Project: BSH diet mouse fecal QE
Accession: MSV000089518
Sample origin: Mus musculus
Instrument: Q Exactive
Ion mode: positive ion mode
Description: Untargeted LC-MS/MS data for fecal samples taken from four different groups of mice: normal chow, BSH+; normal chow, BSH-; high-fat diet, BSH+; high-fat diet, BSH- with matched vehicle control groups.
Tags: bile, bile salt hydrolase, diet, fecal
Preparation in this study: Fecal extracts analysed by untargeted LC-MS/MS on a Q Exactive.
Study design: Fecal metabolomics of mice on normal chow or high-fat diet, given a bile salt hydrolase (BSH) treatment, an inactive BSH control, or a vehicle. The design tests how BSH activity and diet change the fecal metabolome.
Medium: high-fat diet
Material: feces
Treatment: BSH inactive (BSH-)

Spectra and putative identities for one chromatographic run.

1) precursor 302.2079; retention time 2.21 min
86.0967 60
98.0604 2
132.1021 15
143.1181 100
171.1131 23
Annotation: Likely formula C14H27N3O4 ([M+H]+, ion C14H28N3O4+). (p = 0.98).
Peak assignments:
  86.0967 C5H12N+
  132.1021 C6H14NO2+
  143.1181 C7H15N2O+
  171.1131 C8H15N2O2+
Chance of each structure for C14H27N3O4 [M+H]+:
  Gly-Ile-Ile, CCC(C)C(NC(=O)C(NC(=O)CN)C(C)CC)C(=O)O 0.17
  Gly-Leu-Ile, CCC(C)C(NC(=O)C(CC(C)C)NC(=O)CN)C(=O)O 0.05
  Gly-Ile-Leu, CCC(C)C(NC(=O)CN)C(=O)NC(CC(C)C)C(=O)O 0.04
  not listed 0.74

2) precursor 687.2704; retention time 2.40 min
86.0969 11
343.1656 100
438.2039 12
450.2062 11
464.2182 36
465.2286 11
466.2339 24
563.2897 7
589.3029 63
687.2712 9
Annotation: No annotation.

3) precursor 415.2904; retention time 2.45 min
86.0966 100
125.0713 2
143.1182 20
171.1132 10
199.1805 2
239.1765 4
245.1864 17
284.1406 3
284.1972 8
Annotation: Likely formula C20H38N4O5 ([M+H]+, ion C20H39N4O5+). Class: Polypeptides. (p = 0.99).
Peak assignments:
  86.0966 C5H12N+
  143.1182 C7H15N2O+
  171.1132 C8H15N2O2+
  245.1864 C12H25N2O3+
  284.1972 C14H26N3O3+

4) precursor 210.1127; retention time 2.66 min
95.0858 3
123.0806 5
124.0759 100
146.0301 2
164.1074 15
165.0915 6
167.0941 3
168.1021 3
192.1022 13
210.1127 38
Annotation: Likely formula C11H15NO3 ([M+H]+, ion C11H16NO3+). (p = 0.79).
Peak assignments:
  123.0806 C8H11O+ loss of C3H5NO2
  124.0759 C7H10NO+ loss of C4H6O2
  164.1074 C10H14NO+ loss of CH2O2
  165.0915 C10H13O2+ loss of CH3NO
  192.1022 C11H14NO2+ loss of H2O
  210.1127 C11H16NO3+ (precursor)

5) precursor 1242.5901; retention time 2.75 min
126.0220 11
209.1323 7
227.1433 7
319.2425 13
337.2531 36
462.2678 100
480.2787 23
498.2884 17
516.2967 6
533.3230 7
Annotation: Not annotated.

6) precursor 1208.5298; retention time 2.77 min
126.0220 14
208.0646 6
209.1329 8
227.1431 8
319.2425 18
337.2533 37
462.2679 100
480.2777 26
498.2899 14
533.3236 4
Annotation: Unknown.

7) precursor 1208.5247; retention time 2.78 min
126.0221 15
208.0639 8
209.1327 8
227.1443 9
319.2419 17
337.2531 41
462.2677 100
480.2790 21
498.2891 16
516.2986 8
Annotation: No annotation.

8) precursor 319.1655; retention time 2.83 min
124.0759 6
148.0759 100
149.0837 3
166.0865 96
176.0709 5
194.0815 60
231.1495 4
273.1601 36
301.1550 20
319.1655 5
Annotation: Composition C17H23N2O4+; not identified further. (p = 1.00).
Peak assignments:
  124.0759 C7H10NO+
  148.0759 C9H10NO+
  166.0865 C9H12NO2+
  176.0709 C10H10NO2+
  194.0815 C10H12NO3+
  231.1495 C14H19N2O+ loss of C3H4O3
  273.1601 C16H21N2O2+ loss of CH2O2
  301.1550 C17H21N2O3+ loss of H2O
  319.1655 C17H23N2O4+ (precursor)

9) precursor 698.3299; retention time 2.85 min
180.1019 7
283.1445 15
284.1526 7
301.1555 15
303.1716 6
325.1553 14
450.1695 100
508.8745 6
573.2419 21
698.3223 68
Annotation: No annotation.

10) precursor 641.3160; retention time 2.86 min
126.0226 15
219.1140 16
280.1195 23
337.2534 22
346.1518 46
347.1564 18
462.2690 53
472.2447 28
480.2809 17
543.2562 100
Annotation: No confident match or formula.

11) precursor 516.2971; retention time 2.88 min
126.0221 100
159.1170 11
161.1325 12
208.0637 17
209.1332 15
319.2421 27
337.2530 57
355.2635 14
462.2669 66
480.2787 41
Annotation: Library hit: Taurocholic acid; C26H45NO7S; [M+H]+; CC(CCC(=O)NCCS(=O)(=O)O)C1CCC2C3C(O)CC4CC(O)CCC4(C)C3CC(O)C12C. The spectrum does not separate it from taurohyocholic acid (CC(CCC(=O)NCCS(=O)(=O)O)C1CCC2C3C(O)C(O)C4CC(O)CCC4(C)C3CCC12C). Compound class: Lipids and lipid-like molecules > Steroids and steroid derivatives.
Peak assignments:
  126.0221 C2H8NO3S+
  159.1170 C12H15+
  161.1325 C12H17+
  208.0637 C7H14NO4S+
  209.1332 C16H17+
  319.2421 C24H31+
  337.2530 C24H33O+
  462.2669 C26H40NO4S+ loss of 3 H2O
  480.2787 C26H42NO5S+ loss of 2 H2O

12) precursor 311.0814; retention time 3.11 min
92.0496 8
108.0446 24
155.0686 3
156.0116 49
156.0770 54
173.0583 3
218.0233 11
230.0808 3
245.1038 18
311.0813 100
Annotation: [M+H]+ of Sulfadimethoxine (C12H14N4O4S); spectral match. c1(NS(=O)(=O)c2ccc(N)cc2)cc(OC)nc(OC)n1. Compound class: Benzene and substituted derivatives.
Peak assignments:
  92.0496 C6H6N+ (*c1ccc(N)cc1)
  108.0446 C6H6NO+
  156.0116 C6H6NO2S+ (*S(=O)(=O)c1ccc(N)cc1)
  156.0770 C6H10N3O2+ (*Nc1cc(OC)nc(OC)n1)
  218.0233 C6H8N3O4S+ (*S(=O)(=O)Nc1cc(OC)nc(OC)n1)
  245.1038 C12H13N4O2+ loss of H2O2S
  311.0813 C12H15N4O4S+ (precursor)
